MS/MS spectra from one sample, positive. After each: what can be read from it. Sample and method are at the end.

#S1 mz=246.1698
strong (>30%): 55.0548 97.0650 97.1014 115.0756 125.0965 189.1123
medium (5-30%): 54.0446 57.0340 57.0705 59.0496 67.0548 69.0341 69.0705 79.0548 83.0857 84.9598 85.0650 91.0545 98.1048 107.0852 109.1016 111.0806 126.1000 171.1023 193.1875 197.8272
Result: Composition C12H24NO4+; not identified further. Confidence 0.99. It comes off at 4.6 min.
Assigned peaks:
- 55.0548 C4H7+
- 57.0340 C3H5O+
- 57.0705 C4H9+
- 59.0496 C3H7O+
- 67.0548 C5H7+
- 69.0341 C4H5O+
- 69.0705 C5H9+
- 79.0548 C6H7+
- 83.0857 C6H11+
- 85.0650 C5H9O+
- 91.0545 C7H7+
- 97.0650 C6H9O+
- 97.1014 C7H13+
- 107.0852 C8H11+
- 109.1016 C8H13+
- 111.0806 C7H11O+
- 115.0756 C6H11O2+
- 125.0965 C8H13O+
- 171.1023 C9H15O3+ loss of C3H9NO
- 189.1123 C9H17O4+ loss of C3H7N

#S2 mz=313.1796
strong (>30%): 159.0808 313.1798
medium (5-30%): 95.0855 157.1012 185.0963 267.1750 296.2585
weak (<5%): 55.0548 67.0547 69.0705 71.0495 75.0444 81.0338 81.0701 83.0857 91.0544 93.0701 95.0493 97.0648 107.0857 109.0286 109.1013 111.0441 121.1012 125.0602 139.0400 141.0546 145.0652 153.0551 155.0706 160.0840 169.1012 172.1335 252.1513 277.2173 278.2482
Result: Composition C20H25O3+; not identified further. Confidence 0.99. It comes off at 4.6 min.
Assigned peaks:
- 81.0338 C5H5O+
- 81.0701 C6H9+
- 95.0493 C6H7O+
- 95.0855 C7H11+
- 109.1013 C8H13+
- 111.0441 C6H7O2+
- 121.1012 C9H13+
- 145.0652 C10H9O+
- 157.1012 C12H13+
- 159.0808 C11H11O+
- 185.0963 C13H13O+
- 267.1750 C19H23O+ loss of CH2O2
- 313.1798 precursor

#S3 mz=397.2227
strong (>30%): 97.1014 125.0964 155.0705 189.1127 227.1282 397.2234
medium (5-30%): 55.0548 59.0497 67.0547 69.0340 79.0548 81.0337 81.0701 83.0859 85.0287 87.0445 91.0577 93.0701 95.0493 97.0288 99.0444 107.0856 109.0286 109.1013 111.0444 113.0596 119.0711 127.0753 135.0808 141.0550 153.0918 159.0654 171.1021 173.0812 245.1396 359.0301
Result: Composition C21H33O7+; not identified further. Another ion of the same compound would help confirm this. Confidence 0.90. It comes off at 4.6 min.
Assigned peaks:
- 55.0548 C4H7+
- 59.0497 C3H7O+
- 67.0547 C5H7+
- 69.0340 C4H5O+
- 79.0548 C6H7+
- 81.0337 C5H5O+
- 81.0701 C6H9+
- 83.0859 C6H11+
- 85.0287 C4H5O2+
- 87.0445 C4H7O2+
- 93.0701 C7H9+
- 95.0493 C6H7O+
- 97.0288 C5H5O2+
- 97.1014 C7H13+
- 99.0444 C5H7O2+
- 107.0856 C8H11+
- 109.0286 C6H5O2+
- 109.1013 C8H13+
- 111.0444 C6H7O2+
- 113.0596 C6H9O2+
- 119.0711 C5H11O3+
- 125.0964 C8H13O+
- 127.0753 C7H11O2+
- 135.0808 C9H11O+
- 141.0550 C7H9O3+
- 153.0918 C9H13O2+
- 155.0705 C8H11O3+
- 159.0654 C7H11O4+
- 171.1021 C9H15O3+
- 173.0812 C8H13O4+
- 189.1127 C9H17O4+
- 227.1282 C12H19O4+
- 245.1396 C12H21O5+
- 397.2234 precursor

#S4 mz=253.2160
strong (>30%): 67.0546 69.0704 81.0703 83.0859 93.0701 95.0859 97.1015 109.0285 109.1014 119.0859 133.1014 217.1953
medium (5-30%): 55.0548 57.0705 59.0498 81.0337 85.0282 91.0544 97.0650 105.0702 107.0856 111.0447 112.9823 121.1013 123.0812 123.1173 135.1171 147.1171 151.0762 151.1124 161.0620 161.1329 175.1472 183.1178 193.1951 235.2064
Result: Composition C16H29O2+; not identified further. Confidence 1.00. It comes off at 4.6 min.
Assigned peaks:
- 55.0548 C4H7+
- 57.0705 C4H9+
- 59.0498 C3H7O+
- 67.0546 C5H7+
- 69.0704 C5H9+
- 81.0337 C5H5O+
- 81.0703 C6H9+
- 83.0859 C6H11+
- 85.0282 C4H5O2+
- 91.0544 C7H7+
- 93.0701 C7H9+
- 95.0859 C7H11+
- 97.0650 C6H9O+
- 97.1015 C7H13+
- 105.0702 C8H9+
- 107.0856 C8H11+
- 109.1014 C8H13+
- 111.0447 C6H7O2+
- 119.0859 C9H11+
- 121.1013 C9H13+
- 123.0812 C8H11O+
- 123.1173 C9H15+
- 133.1014 C10H13+
- 135.1171 C10H15+
- 151.1124 C10H15O+
- 193.1951 C14H25+ loss of C2H4O2
- 217.1953 C16H25+ loss of 2 H2O
- 235.2064 C16H27O+ loss of H2O

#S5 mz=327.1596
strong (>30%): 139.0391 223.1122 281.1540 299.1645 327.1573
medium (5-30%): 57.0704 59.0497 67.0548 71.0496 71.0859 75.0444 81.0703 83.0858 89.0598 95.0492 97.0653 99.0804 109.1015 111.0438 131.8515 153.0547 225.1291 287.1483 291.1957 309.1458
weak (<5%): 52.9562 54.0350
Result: Composition C20H23O4+; not identified further. Confidence 0.99. It comes off at 4.8 min.
Assigned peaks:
- 57.0704 C4H9+
- 59.0497 C3H7O+
- 67.0548 C5H7+
- 71.0496 C4H7O+
- 71.0859 C5H11+
- 75.0444 C3H7O2+
- 81.0703 C6H9+
- 83.0858 C6H11+
- 95.0492 C6H7O+
- 97.0653 C6H9O+
- 99.0804 C6H11O+
- 109.1015 C8H13+
- 111.0438 C6H7O2+
- 139.0391 C7H7O3+
- 153.0547 C8H9O3+
- 223.1122 C16H15O+
- 281.1540 C19H21O2+ loss of CH2O2
- 299.1645 C19H23O3+ loss of CO
- 327.1573 precursor

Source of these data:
Organism or sample type: Homo sapiens
Mass spectrometer: Q Exactive
Study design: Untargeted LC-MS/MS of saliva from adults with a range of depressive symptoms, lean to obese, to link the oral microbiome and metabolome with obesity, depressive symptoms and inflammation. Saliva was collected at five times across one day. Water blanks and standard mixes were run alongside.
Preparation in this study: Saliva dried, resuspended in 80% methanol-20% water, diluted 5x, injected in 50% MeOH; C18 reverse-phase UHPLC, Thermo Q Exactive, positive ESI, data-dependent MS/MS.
Sample metadata: time: waking; material: saliva; extract: 80% methanol
Project: SEED - Saliva Dataset
